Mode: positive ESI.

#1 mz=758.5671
strong (>30%): 184.0728 [C5H15NO4P+]
medium (5-30%): 185.0759 758.5642 [precursor]
weak (<5%): 124.9987 [C2H6O4P+]
Which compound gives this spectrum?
Lipid PC 34:2 (C42H80NO8P, [M+H]+); chains and positions are not fixed. Estimated probability 0.97. Eluted at 9.9 min.

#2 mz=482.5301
strong (>30%): 482.5291 [precursor]
medium (5-30%): 226.2534 [C15H32N+] 254.2847 [C17H36N+] 255.2912 258.2802 [C16H36NO+] 282.3176 464.5190 [C32H66N+ (loss of H2O)] 465.5232
weak (<5%): 268.2988 [C18H38N+]
Best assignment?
C32H68NO+; most likely C32H67NO as [M+H]+. No structure assigned. Estimated probability 0.77. Eluted at 13.3 min.
Chance of each structure for C32H67NO [M+H]+: N-hexadecylhexadecan-1-amine oxide, CCCCCCCCCCCCCCCC[NH+]([O-])CCCCCCCCCCCCCCCC 0.43 | not listed 0.57

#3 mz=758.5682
strong (>30%): 184.0730 [C5H15NO4P+] 758.5674 [precursor]
medium (5-30%): 185.0764
weak (<5%): 104.1074 124.9992 [C2H6O4P+] 575.4978
What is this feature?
Lipid: PC 34:2 (C42H80NO8P, [M+H]+). Sum composition; the individual chains are not resolved. Eluted at 9.3 min.

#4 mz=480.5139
strong (>30%): 480.5130 [precursor]
medium (5-30%): 214.2539 [C14H32N+] 228.2316 [C14H30NO+] 229.2344 256.2622 [C16H34NO+] 284.3001
Annotation?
Ion formula C32H66NO+; adduct and structure open. Estimated probability 0.98. Eluted at 11.4 min.
Chance of each structure for C32H65NO [M+H]+: N-tetradecyloctadecanamide, CCCCCCCCCCCCCCCCCC(=O)NCCCCCCCCCCCCCC 0.35 | N-hexadecylhexadecanamide, CCCCCCCCCCCCCCCCNC(=O)CCCCCCCCCCCCCCC 0.20 | N-octadecyltetradecanamide, CCCCCCCCCCCCCCCCCCNC(=O)CCCCCCCCCCCCC 0.09 | 16-methyl-N-tetradecylheptadecanamide, CCCCCCCCCCCCCCNC(=O)CCCCCCCCCCCCCCC(C)C 0.09 | not listed 0.27

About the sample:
MS platform: maXis
Study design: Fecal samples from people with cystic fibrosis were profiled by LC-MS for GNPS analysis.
Run type: blank
Project: CF Fecal study
